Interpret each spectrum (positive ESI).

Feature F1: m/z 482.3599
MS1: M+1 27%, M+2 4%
strong (>30%): 104.1070 [C5H14NO+] 184.0733 [C5H15NO4P+]
medium (5-30%): 57.0702 [C4H9+] 60.0810 [C3H10N+] 71.0855 [C5H11+] 86.0964 [C5H12N+] 124.9998 [C2H6O4P+]
weak (<5%): 71.0730 85.1013 [C6H13+] 341.3049
ID: LPC O-16:0, C24H52NO6P, [M+H]+ (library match). The spectrum gives chain length, not branching or attachment site. Elutes at 350 s. CE 40.

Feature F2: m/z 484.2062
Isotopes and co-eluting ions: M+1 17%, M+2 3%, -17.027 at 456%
strong (>30%): 89.0596 [C4H9O2+]
medium (5-30%): 55.0546 [C4H7+] 57.0702 [C4H9+] 73.0648 [C4H9O+] 83.0855 [C6H11+] 98.9840 [H4O4P+] 101.0961 [C6H13O+] 124.9998 [C2H6O4P+] 145.1222 [C8H17O2+] 243.0994 [C8H20O6P+]
weak (<5%): 169.0260 [C4H10O5P+] 178.9503 187.0362 [C4H12O6P+]
ID: C16H40NO11P2+; most likely C16H36O11P2 as [M+NH4]+. No structure assigned. Likely class: Organic phosphoric acids and derivatives. (p = 0.93). Elutes at 369 s. CE 40.
Possible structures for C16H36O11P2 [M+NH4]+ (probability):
  CCCCOCCOCCOP(=O)(O)OP(=O)(O)OCCOCCOCCCC (in silico) 0.21
  something else 0.79

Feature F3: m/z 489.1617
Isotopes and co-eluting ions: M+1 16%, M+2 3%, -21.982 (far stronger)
strong (>30%): 185.1148 [C8H18NaO3+] 265.0814 [C8H19NaO6P+]
medium (5-30%): 89.0597 [C4H9O2+] 283.0793
weak (<5%): 120.9662 146.9820 191.0077
ID: C16H36NaO11P2+; most likely C16H36O11P2 as [M+Na]+. No structure assigned. (p = 0.95). Elutes at 371 s. CE 40.
Possible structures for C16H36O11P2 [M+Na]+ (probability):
  CCCCOCCOCCOP(=O)(O)OP(=O)(O)OCCOCCOCCCC (in silico) 0.21
  something else 0.79

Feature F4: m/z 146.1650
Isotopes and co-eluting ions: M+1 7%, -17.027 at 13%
strong (>30%): 72.0808 [C4H10N+ from *CCCCN]
medium (5-30%): 58.0654 [C3H8N+ (loss of C4H12N2)] 75.0917 [C3H11N2+ (loss of C4H9N)] 112.1120 129.1387 [C7H17N2+ (loss of NH3)] 146.1649 [C7H20N3+ (precursor)]
weak (<5%): 84.0807
ID: [M+H]+ of spermidine (C7H19N3); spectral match. NCCCCNCCCN No standard was run, so an isomer is possible. Elutes at 388 s. CE 40.

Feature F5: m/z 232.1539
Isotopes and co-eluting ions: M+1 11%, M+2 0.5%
strong (>30%): 85.0284 [C4H5O2+]
medium (5-30%): 60.0810 [C3H10N+]
weak (<5%): 144.1018 [C7H14NO2+ (loss of C4H8O2)] 173.0809 [C8H13O4+ (loss of C3H9N)] 232.1545 [C11H22NO4+ (precursor)]
ID: C11H22NO4, seen as [M]+: CAR 4:0. The spectrum gives chain length, not branching or attachment site. Belongs to acylcarnitine. Elutes at 423 s. CE 40.

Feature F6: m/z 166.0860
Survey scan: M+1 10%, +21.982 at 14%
strong (>30%): 120.0808 [C8H10N+ phenylalanine immonium]
weak (<5%): 103.0542 [C8H7+ (loss of CH5NO2)] 107.0490 131.0493
ID: Phenylalanine, NC(Cc1ccccc1)C(=O)O; C9H11NO2, [M+H]+. No standard was run. Likely class: Carboxylic acids and derivatives. (p = 0.94). Elutes at 429 s. CE 40.
Possible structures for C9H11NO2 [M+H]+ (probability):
  Phenylalanine, NC(Cc1ccccc1)C(=O)O 0.94
  something else 0.06

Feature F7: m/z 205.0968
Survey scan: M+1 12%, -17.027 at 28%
strong (>30%): 146.0600 [C9H8NO+ (loss of C2H5NO)] 188.0704 [C11H10NO2+ (loss of NH3)]
medium (5-30%): 118.0652 [C8H8N+ from *c1c[nH]c2ccccc12] 144.0806 [C10H10N+ (loss of CH3NO2)] 159.0917 [C10H11N2+ tryptophan immonium] 170.0602 [C11H8NO+ (loss of H2O + NH3)]
weak (<5%): 132.0810 [C9H10N+ from *Cc1c[nH]c2ccccc12] 143.0725
ID: C11H12N2O2, seen as [M+H]+. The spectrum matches Tryptophan, NC(Cc1c[nH]c2ccccc12)C(=O)O (MSI level 2). Elutes at 430 s. CE 40.

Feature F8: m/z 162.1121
strong (>30%): 63.9124 84.0445 [C4H6NO+ (loss of C3H10O2)] 85.0201 103.0386 [C4H7O3+ (loss of C3H9N)] 162.1127 [C7H16NO3+ (precursor)]
ID: Ion formula C7H16NO3+; adduct and structure open. (p = 0.92). Elutes at 440 s. CE 40.

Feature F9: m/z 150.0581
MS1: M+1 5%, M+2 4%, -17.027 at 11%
strong (>30%): 56.0498 [C3H6N+ (loss of C2H6O2S)] 61.0109 [C2H5S+ (loss of C3H7NO2)] 104.0527 [C4H10NS+ (loss of CH2O2)] 133.0317 [C5H9O2S+ (loss of NH3)]
medium (5-30%): 74.0235 [C2H4NO2+ (loss of C3H8S)] 74.0599 [C3H8NO+ (loss of C2H4OS)] 87.0263 [C4H7S+ (loss of CH5NO2)] 102.0549 [C4H8NO2+ (loss of CH4S)]
weak (<5%): 84.0445 [C4H6NO+ (loss of CH6OS)] 85.0283 [C4H5O2+ (loss of CH7NS)] 150.0583 [C5H12NO2S+ (precursor)]
ID: Level 2: Methionine | C5H11NO2S | [M+H]+ | CSCCC(N)C(=O)O No standard was run, so an isomer is possible. Elutes at 447 s. CE 40.

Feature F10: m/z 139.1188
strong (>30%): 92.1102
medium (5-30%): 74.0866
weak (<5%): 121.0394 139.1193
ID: Unknown. Elutes at 450 s. CE 40.

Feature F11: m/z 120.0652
strong (>30%): 56.0498 [C3H6N+ (loss of CH2O2 + H2O)] 58.0654 [C3H8N+ (loss of CH2O3)] 59.0732 74.0601 [C3H8NO+ (loss of CH2O2)] 74.0785 102.0548 [C4H8NO2+ (loss of H2O)] 103.0542 120.0679
medium (5-30%): 60.0764 61.0798 72.0807 73.0600 75.0753 93.0698
ID: C4H10NO3+; most likely C4H9NO3 as [M+H]+. No structure assigned. Likely class: Carboxylic acids and derivatives. (p = 0.95). Elutes at 457 s. CE 40.
Possible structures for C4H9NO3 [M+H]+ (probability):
  threonine, CC(O)C(N)C(=O)O 0.38
  N-Methylserine, CNC(CO)C(=O)O 0.04
  something else 0.58

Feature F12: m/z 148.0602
strong (>30%): 74.0237 [C2H4NO2+ (loss of C3H6O2)]
medium (5-30%): 60.0810 [C3H10N+ (loss of C2O4)]
weak (<5%): 84.0807 89.0405 130.0865
ID: C5H10NO4+; most likely C5H9NO4 as [M+H]+. No structure assigned. Likely class: Carboxylic acids and derivatives. (p = 1.00). Elutes at 463 s. CE 40.
Possible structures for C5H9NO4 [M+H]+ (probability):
  threo-beta-Methylaspartic acid, CC(C(=O)O)C(N)C(=O)O 0.49
  5-Hydroxy-4-oxo-norvaline, NC(CC(=O)CO)C(=O)O 0.22
  2-amino-4-hydroxy-3-oxopentanoic acid, CC(O)C(=O)C(N)C(=O)O 0.11
  COC(=O)CC(N)C(=O)O 0.10
  something else 0.08

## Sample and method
Organism or sample type: Mus musculus
MS platform: Thermo Q Exactive Orbitrap
Study design: Tests whether myeloid arginase-1 activity drives arginine depletion in the pancreatic tumor microenvironment. Orthotopic pancreatic tumors were grown in myeloid Arg1 knockout mice versus floxed controls, or in mice given the arginase inhibitor CB-1158 versus vehicle. Amino acids in tumor interstitial fluid were measured.
Run details: treatment: arginase inhibitor CB-1158; material: tumor interstitial fluid (pancreatic ductal adenocarcinoma); dose: 100 mg/kg; time: 2 hours after treatment; chromatography: HILIC; XBridge Amide (100 x 4.6mm,3.5um)
Title: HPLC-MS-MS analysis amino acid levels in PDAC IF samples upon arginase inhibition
